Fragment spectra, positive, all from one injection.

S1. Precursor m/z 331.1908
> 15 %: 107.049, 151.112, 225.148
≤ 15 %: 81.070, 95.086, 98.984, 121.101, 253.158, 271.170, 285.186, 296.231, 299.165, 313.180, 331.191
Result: Composition C20H27O4+; not identified further. (p = 1.00). Observed at 597 s.

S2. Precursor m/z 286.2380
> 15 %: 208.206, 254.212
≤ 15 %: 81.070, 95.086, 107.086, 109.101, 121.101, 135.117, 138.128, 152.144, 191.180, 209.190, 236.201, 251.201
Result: Composition C16H32NO3+; not identified further. (p = 1.00). Observed at 592 s.

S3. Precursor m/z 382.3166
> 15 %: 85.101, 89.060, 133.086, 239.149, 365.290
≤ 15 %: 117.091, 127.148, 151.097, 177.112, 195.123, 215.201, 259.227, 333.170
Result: Ion C19H44NO6+, likely [M+NH4]+ of C19H40O6; structure open. Class: Organooxygen compounds. (p = 1.00). Observed at 595 s.
Possible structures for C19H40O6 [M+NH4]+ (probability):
3,6,9,12,15-Pentaoxatetracosan-1-ol, CCCCCCCCCOCCOCCOCCOCCOCCO: 30%
CC(C)CCCCCCOCCOCCOCCOCCOCCO: 5%
CCCCCC(C)CCOCCOCCOCCOCCOCCO: 3%
not listed: 62%

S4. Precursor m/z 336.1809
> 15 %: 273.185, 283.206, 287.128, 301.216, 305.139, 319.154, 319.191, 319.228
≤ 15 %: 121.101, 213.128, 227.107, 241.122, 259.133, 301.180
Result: Ion C18H26NO5+, likely [M+NH4]+ of C18H22O5; structure open. (p = 0.99). Observed at 575 s.

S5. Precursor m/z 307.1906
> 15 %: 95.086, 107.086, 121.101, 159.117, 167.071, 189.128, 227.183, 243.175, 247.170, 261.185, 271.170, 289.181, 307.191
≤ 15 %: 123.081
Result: Composition C18H27O4+; not identified further. (p = 1.00). Observed at 573 s.

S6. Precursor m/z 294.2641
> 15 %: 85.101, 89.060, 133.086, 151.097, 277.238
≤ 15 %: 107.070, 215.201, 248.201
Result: Ion C15H36NO4+, likely [M+NH4]+ of C15H32O4; structure open. (p = 0.99). Observed at 594 s.
Possible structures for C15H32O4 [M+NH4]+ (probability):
2-[2-(2-nonoxyethoxy)ethoxy]ethanol, CCCCCCCCCOCCOCCOCCO: 45%
2-[2-[2-(7-methyloctoxy)ethoxy]ethoxy]ethanol, CC(C)CCCCCCOCCOCCOCCO: 4%
not listed: 51%

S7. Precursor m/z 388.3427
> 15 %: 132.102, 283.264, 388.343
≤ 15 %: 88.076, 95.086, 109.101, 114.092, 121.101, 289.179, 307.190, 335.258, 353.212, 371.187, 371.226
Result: Ion C22H46NO4+, likely [M+H]+ of C22H45NO4; structure open. (p = 0.93). Observed at 596 s.
Possible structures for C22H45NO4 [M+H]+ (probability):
2-[bis(2-hydroxyethyl)amino]ethyl hexadecanoate, CCCCCCCCCCCCCCCC(=O)OCCN(CCO)CCO: 43%
not listed: 57%

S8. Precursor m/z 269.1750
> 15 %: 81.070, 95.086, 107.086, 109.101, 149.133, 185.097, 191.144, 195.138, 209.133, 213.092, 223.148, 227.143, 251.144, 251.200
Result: Composition C15H25O4+; not identified further. Another ion of the same compound would help confirm this. (p = 0.92). Observed at 585 s.

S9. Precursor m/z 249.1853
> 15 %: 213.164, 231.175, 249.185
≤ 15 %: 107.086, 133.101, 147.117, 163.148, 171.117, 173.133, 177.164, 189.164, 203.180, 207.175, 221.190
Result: Composition C16H25O2+; not identified further. (p = 1.00). Observed at 589 s.

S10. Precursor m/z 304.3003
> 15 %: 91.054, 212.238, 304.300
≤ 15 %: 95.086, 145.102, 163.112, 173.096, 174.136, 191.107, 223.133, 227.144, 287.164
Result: Benzododecinium, CCCCCCCCCCCC[N+](C)(C)Cc1ccccc1 or a close isomer (C21H38N, [M]+). (p = 0.95). Observed at 589 s.
Possible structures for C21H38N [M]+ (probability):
Benzododecinium, CCCCCCCCCCCC[N+](C)(C)Cc1ccccc1: 95%
not listed: 5%

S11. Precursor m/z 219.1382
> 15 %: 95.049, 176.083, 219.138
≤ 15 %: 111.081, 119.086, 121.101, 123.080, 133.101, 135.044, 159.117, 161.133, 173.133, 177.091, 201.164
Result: Composition C14H19O2+; not identified further. (p = 1.00). Observed at 572 s.

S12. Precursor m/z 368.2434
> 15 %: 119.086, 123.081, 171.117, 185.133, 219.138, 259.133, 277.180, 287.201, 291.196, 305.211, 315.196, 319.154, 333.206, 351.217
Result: Ion C20H34NO5+, likely [M+NH4]+ of C20H30O5; structure open. (p = 0.99). Observed at 585 s.

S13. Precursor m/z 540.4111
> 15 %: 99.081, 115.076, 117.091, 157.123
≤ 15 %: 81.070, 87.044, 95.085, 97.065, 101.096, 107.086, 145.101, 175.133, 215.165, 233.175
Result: Ion C27H58NO9+, likely [M+NH4]+ of C27H54O9; structure open. (p = 0.94). Observed at 596 s.
Possible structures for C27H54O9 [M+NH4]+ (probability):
C=CCOCC(C)OCC(C)OCC(C)OCC(C)OCC(C)OCC(C)OCC(C)OCC(C)O (in silico): 20%
not listed: 80%

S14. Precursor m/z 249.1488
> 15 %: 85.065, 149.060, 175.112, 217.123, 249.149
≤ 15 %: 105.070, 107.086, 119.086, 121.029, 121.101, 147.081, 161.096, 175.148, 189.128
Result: Composition C15H21O3+; not identified further. (p = 1.00). Observed at 586 s.

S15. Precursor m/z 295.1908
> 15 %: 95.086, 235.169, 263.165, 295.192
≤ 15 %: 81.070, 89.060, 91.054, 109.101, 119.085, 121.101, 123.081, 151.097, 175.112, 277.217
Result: Composition C17H27O4+; not identified further. (p = 1.00). Observed at 586 s.

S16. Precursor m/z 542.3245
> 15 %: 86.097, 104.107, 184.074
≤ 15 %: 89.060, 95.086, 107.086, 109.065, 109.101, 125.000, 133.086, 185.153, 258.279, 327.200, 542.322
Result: Lipid: LPC 20:5 (C28H48NO7P, [M+H]+). Double-bond position and branching are not determined. Observed at 578 s.

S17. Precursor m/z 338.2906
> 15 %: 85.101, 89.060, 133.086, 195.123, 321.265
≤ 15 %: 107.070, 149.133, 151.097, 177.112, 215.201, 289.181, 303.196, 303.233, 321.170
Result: Ion C17H40NO5+, likely [M+NH4]+ of C17H36O5; structure open. (p = 0.98). Observed at 595 s.
Possible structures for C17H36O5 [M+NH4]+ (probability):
2-[2-[2-(2-nonoxyethoxy)ethoxy]ethoxy]ethanol, CCCCCCCCCOCCOCCOCCOCCO: 34%
2-[2-[2-[2-(7-methyloctoxy)ethoxy]ethoxy]ethoxy]ethanol, CC(C)CCCCCCOCCOCCOCCOCCO: 6%
not listed: 60%

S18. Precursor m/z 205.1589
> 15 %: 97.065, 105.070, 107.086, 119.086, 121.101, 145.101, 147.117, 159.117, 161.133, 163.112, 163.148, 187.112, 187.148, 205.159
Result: Composition C14H21O+; not identified further. (p = 1.00). Observed at 571 s.

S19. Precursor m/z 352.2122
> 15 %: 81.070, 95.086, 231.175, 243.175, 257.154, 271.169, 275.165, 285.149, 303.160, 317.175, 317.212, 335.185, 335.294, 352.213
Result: Composition C19H30NO5+; not identified further. (p = 1.00). Observed at 586 s.

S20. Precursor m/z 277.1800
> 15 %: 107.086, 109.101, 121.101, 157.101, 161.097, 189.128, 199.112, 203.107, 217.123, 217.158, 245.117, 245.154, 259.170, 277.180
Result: Composition C17H25O3+; not identified further. (p = 1.00). Observed at 579 s.

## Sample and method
Source given for the study: Ocean Environmental Samples
MS platform: Q Exactive
Study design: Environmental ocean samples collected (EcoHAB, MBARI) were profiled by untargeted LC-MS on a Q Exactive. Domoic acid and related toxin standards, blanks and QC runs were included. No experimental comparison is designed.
Method: Q Exactive
Project: 220420 EcoHABMBARI0421 EnvMetabOrbi
